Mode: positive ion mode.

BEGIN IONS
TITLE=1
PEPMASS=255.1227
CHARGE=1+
209.1172 999 C12H17O3+ (loss of CH2O2)
237.1120 314 C13H17O4+ (loss of H2O)
153.0548 139 C8H9O3+
111.0444 79 C6H7O2+
191.1068 74 C12H15O2+ (loss of CH2O2 + H2O)
237.1847 62
181.1222 53 C11H17O2+ (loss of C2H2O3)
109.1016 49 C8H13+
191.1795 45
219.1743 42
END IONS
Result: Ion formula C13H19O5+; adduct and structure open. Confidence 1.00. Observed at 9.2 min.

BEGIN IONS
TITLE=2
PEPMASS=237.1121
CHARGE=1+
209.1172 999 C12H17O3+ (loss of CO)
153.0547 193 C8H9O3+ (loss of C5H8O)
111.0444 192 C6H7O2+
191.1065 184 C12H15O2+ (loss of CH2O2)
181.1222 114 C11H17O2+ (loss of C2O2)
237.1084 103
205.1221 92
177.1274 90
121.1015 82 C9H13+
195.1013 76 C11H15O3+ (loss of C2H2O)
END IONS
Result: Ion formula C13H17O4+; adduct and structure open. Confidence 0.99. Observed at 9.2 min.

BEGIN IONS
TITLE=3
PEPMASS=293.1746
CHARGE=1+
237.1122 999 C13H17O4+ (loss of C4H8)
209.1173 714 C12H17O3+ (loss of C5H8O)
191.1068 275 C12H15O2+
181.0496 254 C9H9O4+
275.1650 244 C17H23O3+ (loss of H2O)
293.1755 220 precursor
247.1695 206 C16H23O2+ (loss of CH2O2)
153.0547 163 C8H9O3+
95.0861 157 C7H11+
159.1168 155
END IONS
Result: Ion formula C17H25O4+; adduct and structure open. Confidence 1.00. Observed at 9.2 min.

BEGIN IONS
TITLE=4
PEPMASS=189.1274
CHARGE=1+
189.1275 999 precursor
133.1014 272
119.0859 270 C9H11+ (loss of C4H6O)
121.1015 222 C9H13+ (loss of C4H4O)
161.1325 182 C12H17+ (loss of CO)
105.0703 145 C8H9+ (loss of C5H8O)
171.1170 109 C13H15+ (loss of H2O)
147.0807 92 C10H11O+ (loss of C3H6)
161.0963 74
174.1042 74 C12H14O+•
END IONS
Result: Ion formula C13H17O+; adduct and structure open. Confidence 1.00. Observed at 9.3 min.

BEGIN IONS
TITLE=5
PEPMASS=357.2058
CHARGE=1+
357.2061 999 precursor
339.1965 303 C22H27O3+ (loss of H2O)
119.0859 207 C9H11+
339.1589 198
95.0863 196 C7H11+
107.0860 172 C8H11+
157.1012 161
219.1739 154 C15H23O+
159.1170 141
121.1015 137 C9H13+
END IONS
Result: Ion formula C22H29O4+; adduct and structure open. Confidence 0.99. Observed at 9.3 min.

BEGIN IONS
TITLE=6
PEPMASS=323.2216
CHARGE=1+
133.1012 999
231.1746 954 C16H23O+ (loss of C3H8O3)
213.1637 833 C16H21+
147.1170 765 C11H15+
121.1014 633 C9H13+
119.0857 619 C9H11+
105.0703 505 C8H9+
145.1011 464
107.0860 457 C8H11+
81.0705 449 C6H9+
END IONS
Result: Ion formula C19H31O4+; adduct and structure open. Confidence 1.00. Observed at 9.3 min.

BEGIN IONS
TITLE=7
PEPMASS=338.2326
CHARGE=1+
321.2065 999 C19H29O4+ (loss of NH3)
321.1694 857
293.2111 715 C18H29O3+ (loss of CH3NO)
285.1487 410
275.2010 352 C18H27O2+ (loss of CH5NO2)
123.1169 316 C9H15+
303.1590 259
303.1954 201 C19H27O3+ (loss of H2O + NH3)
338.2332 192 precursor
201.1634 173 C15H21+
END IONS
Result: Likely formula C19H28O4 ([M+NH4]+, ion C19H32NO4+). Confidence 0.90. Observed at 9.3 min.

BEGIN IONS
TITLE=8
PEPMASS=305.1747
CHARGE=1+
305.1744 999 precursor
287.1645 686 C18H23O3+ (loss of H2O)
259.1696 495 C17H23O2+ (loss of CH2O2)
245.1537 389 C16H21O2+ (loss of C2H4O2)
109.0653 318 C7H9O+
157.1013 311
171.1169 310 C13H15+
241.1588 306 C17H21O+ (loss of CH2O2 + H2O)
159.1170 286
185.1327 281 C14H17+
END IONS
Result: Ion formula C18H25O4+; adduct and structure open. Confidence 1.00. Observed at 9.4 min.

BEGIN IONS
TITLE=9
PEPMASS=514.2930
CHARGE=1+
184.0733 999 C5H15NO4P+
104.1074 912 C5H14NO+
86.0970 262 C5H12N+
514.2930 120 precursor
124.9999 118 C2H6O4P+
496.2821 72 C26H43NO6P+ (loss of H2O)
END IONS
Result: Lipid: LPC 18:5 (C26H44NO7P, [M+H]+). Observed at 9.4 min.

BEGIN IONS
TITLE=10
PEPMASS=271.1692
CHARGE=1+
271.1699 999 precursor
183.1170 414 C14H15+ (loss of C4H8O2)
229.1585 317 C16H21O+ (loss of C2H2O)
171.1170 276 C13H15+
211.1483 262 C16H19+ (loss of C2H4O2)
225.1639 237 C17H21+ (loss of CH2O2)
83.0498 236 C5H7O+
169.1013 233 C13H13+
187.1119 233 C13H15O+ (loss of C5H8O)
215.1072 229 C14H15O2+ (loss of C4H8)
END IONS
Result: Ion formula C18H23O2+; adduct and structure open. Confidence 0.99. Observed at 9.4 min.

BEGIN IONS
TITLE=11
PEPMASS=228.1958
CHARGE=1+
95.0860 999 C7H11+
109.1016 717 C8H13+
175.1480 606 C13H19+ (loss of 2 H2O + NH3)
81.0705 464 C6H9+
83.0862 326 C6H11+
193.1590 311 C13H21O+ (loss of H2O + NH3)
97.1017 301 C7H13+
133.1013 257
119.0857 224 C9H11+
93.0704 156 C7H9+
END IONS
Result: Ion formula C13H26NO2+; adduct and structure open. Confidence 1.00. Observed at 9.4 min.

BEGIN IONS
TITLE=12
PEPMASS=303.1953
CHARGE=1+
303.1956 999 precursor
285.1851 709 C19H25O2+ (loss of H2O)
285.1489 600
257.1537 461 C17H21O2+ (loss of C2H6O)
243.1380 389 C16H19O2+ (loss of C3H8O)
159.1170 381
257.1895 340
197.1327 315 C15H17+
171.1169 306 C13H15+
133.1012 291
END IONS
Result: Ion formula C19H27O3+; adduct and structure open. Confidence 1.00. Observed at 9.4 min.

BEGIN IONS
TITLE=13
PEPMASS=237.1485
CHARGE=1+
237.1477 999 precursor
173.1328 739 C13H17+ (loss of CH2O2 + H2O)
219.1380 630 C14H19O2+ (loss of H2O)
177.1276 523 C12H17O+ (loss of C2H4O2)
113.0237 495
133.1013 395
191.1429 279 C13H19O+ (loss of CH2O2)
121.1016 277 C9H13+
205.1223 234
149.1329 206 C11H17+ (loss of C3H4O3)
END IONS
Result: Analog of parthenolide (C=C1C(=O)OC2C1CCC(C)=CCCC1(C)OC21); mass difference -12.0000, -C. That gives C14H20O3 ([M+H]+). The formula is firmer than the structure. Observed at 9.4 min.

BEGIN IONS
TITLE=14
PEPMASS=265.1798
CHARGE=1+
247.1692 999 C16H23O2+ (loss of H2O)
145.1012 337
159.1169 314
201.1638 311 C15H21+ (loss of CH2O2 + H2O)
191.1067 184 C12H15O2+ (loss of C4H10O)
265.1802 158 precursor
205.1224 113 C13H17O2+ (loss of C3H8O)
131.0857 74 C10H11+
219.1741 74 C15H23O+ (loss of CH2O2)
163.1119 56 C11H15O+
END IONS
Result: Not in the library, but it fragments like parthenolide (C=C1C(=O)OC2C1CCC(C)=CCCC1(C)OC21) offset by +16.0313 = +CH4. Formula C16H24O3, [M+H]+. The link is tentative. Observed at 9.5 min.

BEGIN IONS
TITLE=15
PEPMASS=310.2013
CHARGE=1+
265.1799 999 C16H25O3+ (loss of CH3NO)
247.1693 238 C16H23O2+ (loss of CH5NO2)
293.1747 133 C17H25O4+ (loss of NH3)
159.1171 83
275.1642 74 C17H23O3+ (loss of H2O + NH3)
191.1062 64 C12H15O2+
233.1534 63 C15H21O2+ (loss of C2H7NO2)
81.0705 63 C6H9+
95.0861 60 C7H11+
135.1165 56 C10H15+
END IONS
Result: Ion formula C17H28NO4+; adduct and structure open. Confidence 0.99. Observed at 9.5 min.

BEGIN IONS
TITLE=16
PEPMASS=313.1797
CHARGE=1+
313.1807 999 precursor
229.1223 472 C15H17O2+ (loss of C5H8O)
253.1586 457 C18H21O+ (loss of C2H4O2)
295.1707 349 C20H23O2+ (loss of H2O)
169.1013 323 C13H13+
267.1750 213 C19H23O+ (loss of CH2O2)
183.1167 200 C14H15+
225.1636 198 C17H21+ (loss of C3H4O3)
83.0496 176 C5H7O+
197.0960 158 C14H13O+
END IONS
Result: Ion formula C20H25O3+; adduct and structure open. Confidence 1.00. Observed at 9.5 min.

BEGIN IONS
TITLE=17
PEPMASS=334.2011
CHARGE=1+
317.1747 999 C19H25O4+ (loss of NH3)
271.1692 190 C18H23O2+ (loss of CH5NO2)
299.1643 149 C19H23O3+ (loss of H2O + NH3)
143.0339 100 C6H7O4+
243.1743 79 C17H23O+ (loss of C2H5NO3)
105.0703 78 C8H9+
175.1482 62 C13H19+
334.2040 61 precursor
253.1585 54 C18H21O+ (loss of CH7NO3)
225.1636 50 C17H21+
END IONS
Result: Likely formula C19H24O4 ([M+NH4]+, ion C19H28NO4+). Confidence 0.99. Observed at 9.5 min.

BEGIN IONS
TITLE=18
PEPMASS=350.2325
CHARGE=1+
315.1954 999 C20H27O3+ (loss of H2O + NH3)
297.1849 435 C20H25O2+ (loss of 2 H2O + NH3)
333.2058 347 C20H29O4+ (loss of NH3)
215.1432 273 C15H19O+
350.2342 201 precursor
81.0705 179 C6H9+
269.1899 157 C19H25O+ (loss of CH7NO3)
213.1275 157
287.2007 148 C19H27O2+ (loss of CH5NO2)
187.1484 93 C14H19+
END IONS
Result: Ion formula C20H32NO4+; adduct and structure open. Confidence 1.00. Observed at 9.5 min.

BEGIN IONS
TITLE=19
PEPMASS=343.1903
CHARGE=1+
343.1902 999 precursor
325.1807 304 C21H25O3+ (loss of H2O)
297.1853 218 C20H25O2+ (loss of CH2O2)
119.0858 202 C9H11+
325.1433 187
283.1697 183 C19H23O2+ (loss of C2H4O2)
159.1169 176
189.0918 170 C12H13O2+
81.0705 166 C6H9+
223.1479 162 C17H19+
END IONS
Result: Ion formula C21H27O4+; adduct and structure open. Confidence 0.98. Observed at 9.5 min.

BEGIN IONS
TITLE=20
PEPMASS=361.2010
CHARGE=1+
361.1998 999 precursor
343.1904 624 C21H27O4+ (loss of H2O)
107.0860 541 C8H11+
119.0857 441 C9H11+
283.1696 441 C19H23O2+ (loss of C2H6O3)
159.1171 374
157.1012 359
95.0861 343 C7H11+
93.0704 335 C7H9+
135.0806 334 C9H11O+
END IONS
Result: Ion formula C21H29O5+; adduct and structure open. Confidence 1.00. Observed at 9.5 min.

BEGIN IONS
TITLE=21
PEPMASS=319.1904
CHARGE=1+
319.1909 999 precursor
301.1802 885 C19H25O3+ (loss of H2O)
273.1853 633 C18H25O2+ (loss of CH2O2)
145.1013 515
283.1697 410 C19H23O2+ (loss of 2 H2O)
159.1170 391
133.1013 383
255.1743 378 C18H23O+ (loss of CH2O2 + H2O)
171.1171 368 C13H15+
107.0859 360 C8H11+
END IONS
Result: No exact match. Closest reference: parthenolide, C=C1C(=O)OC2C1CCC(C)=CCCC1(C)OC21 ([M+H]+ 249.1485), shifted by +70.0419 (+C4H6O). Formula C19H26O4, [M+H]+. The formula is firmer than the structure. Observed at 9.6 min.

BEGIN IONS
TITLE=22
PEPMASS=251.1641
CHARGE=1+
219.1380 999 C14H19O2+ (loss of CH4O)
173.1326 522 C13H17+ (loss of C2H6O3)
145.1013 132
131.0858 103 C10H11+
191.1432 99 C13H19O+ (loss of C2H4O2)
251.1649 64 precursor
191.1067 43 C12H15O2+ (loss of C3H8O)
119.0858 39
105.0703 32
107.0859 30
END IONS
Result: Likely formula C15H22O3 ([M+H]+, ion C15H23O3+). Confidence 0.95. Observed at 9.6 min.
Ranked candidates for C15H22O3 [M+H]+: C=C1C2CCC(C)(C)C1CCC(=O)C2C(=O)OC (6%); 3-(2-adamantyl)-2-(methoxymethyl)prop-2-enoic acid, COCC(=CC1C2CC3CC(C2)CC1C3)C(=O)O (4%); none of these (90%)

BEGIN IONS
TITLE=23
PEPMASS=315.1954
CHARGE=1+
315.1962 999 precursor
297.1856 377 C20H25O2+ (loss of H2O)
201.0312 260
269.1908 209 C19H25O+ (loss of CH2O2)
269.1543 195 C18H21O2+ (loss of C2H6O)
297.1493 194
171.1172 171 C13H15+
133.1015 161
145.1015 161
157.1013 160
END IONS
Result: Ion formula C20H27O3+; adduct and structure open. Confidence 1.00. Observed at 9.6 min.

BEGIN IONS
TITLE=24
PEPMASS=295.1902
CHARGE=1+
221.1172 999 C13H17O3+ (loss of C4H10O)
85.0290 720 C4H5O2+
101.0238 301 C4H5O3+
175.1118 288 C12H15O+
193.1224 264 C12H17O2+
239.1277 224 C13H19O4+ (loss of C4H8)
295.1920 214 precursor
139.1118 213 C9H15O+
203.1067 127
133.1012 99
END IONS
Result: Likely formula C17H26O4 ([M+H]+, ion C17H27O4+). Confidence 0.87. Observed at 9.6 min.

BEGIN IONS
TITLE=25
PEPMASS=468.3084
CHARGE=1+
184.0735 999 C5H15NO4P+
104.1075 223 C5H14NO+
380.3890 157
86.0970 144 C5H12N+
451.4602 63
124.9999 58 C2H6O4P+
468.3140 40 precursor
107.0860 31
95.0860 30
81.0705 29
END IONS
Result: Lipid: LPC 14:0 (C22H46NO7P, [M+H]+). Observed at 9.6 min.

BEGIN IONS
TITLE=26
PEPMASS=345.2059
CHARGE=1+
345.2056 999 precursor
327.1958 449 C21H27O3+ (loss of H2O)
327.1588 281
299.2007 276 C20H27O2+ (loss of CH2O2)
133.1012 242
107.0859 239 C8H11+
285.1851 231 C19H25O2+ (loss of C2H4O2)
119.0861 219 C9H11+
299.1647 215 C19H23O3+ (loss of C2H6O)
109.0651 207 C7H9O+
END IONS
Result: Ion formula C21H29O4+; adduct and structure open. Confidence 0.99. Observed at 9.6 min.

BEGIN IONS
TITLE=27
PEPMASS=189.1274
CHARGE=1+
189.1275 999 precursor
147.1170 111 C11H15+ (loss of C2H2O)
171.1168 104 C13H15+ (loss of H2O)
119.0859 84 C9H11+ (loss of C4H6O)
174.1039 76 C12H14O+•
133.1012 70
145.1013 68
156.0937 64 C12H12+•
105.0705 64 C8H9+ (loss of C5H8O)
161.1324 58 C12H17+ (loss of CO)
END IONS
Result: Ion formula C13H17O+; adduct and structure open. Confidence 1.00. Observed at 9.6 min.

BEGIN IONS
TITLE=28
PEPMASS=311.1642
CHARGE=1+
237.1278 999 C17H17O+ (loss of C3H6O2)
279.1379 306 C19H19O2+ (loss of CH4O)
311.1642 246 precursor
209.1173 61 C12H17O3+
251.1441 42 C18H19O+ (loss of C2H4O2)
209.1348 38
121.1017 34
296.1399 33
173.0962 29
145.1015 29
END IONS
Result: Ion formula C20H23O3+; adduct and structure open. Confidence 1.00. Observed at 9.6 min.

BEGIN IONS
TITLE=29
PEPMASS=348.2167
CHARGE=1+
348.2176 999 precursor
111.0445 194 C6H7O2+
313.1786 177
331.1890 172
267.1747 154 C19H23O+ (loss of CH7NO3)
285.1844 148
129.0547 100 C6H9O3+
143.0704 93 C7H11O3+
220.1332 79 C13H18NO2+
115.0759 71 C6H11O2+
END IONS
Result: Ion formula C20H30NO4+; adduct and structure open. Confidence 1.00. Observed at 9.7 min.

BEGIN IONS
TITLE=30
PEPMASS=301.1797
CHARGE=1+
301.1801 999 precursor
283.1695 476 C19H23O2+ (loss of H2O)
255.1745 304 C18H23O+ (loss of CH2O2)
241.1586 244 C17H21O+ (loss of C2H4O2)
171.1169 229 C13H15+
109.1015 228 C8H13+
133.1011 228
95.0861 215 C7H11+
107.0859 208 C8H11+
159.1172 207
END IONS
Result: Ion formula C19H25O3+; adduct and structure open. Confidence 1.00. Observed at 9.7 min.

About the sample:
Source given for the study: environmental samples
Instrument: Q Exactive
Preparation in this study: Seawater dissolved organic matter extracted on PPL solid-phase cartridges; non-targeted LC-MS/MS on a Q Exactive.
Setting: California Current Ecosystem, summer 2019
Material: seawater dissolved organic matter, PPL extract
Extract: PPL solid-phase extraction
Data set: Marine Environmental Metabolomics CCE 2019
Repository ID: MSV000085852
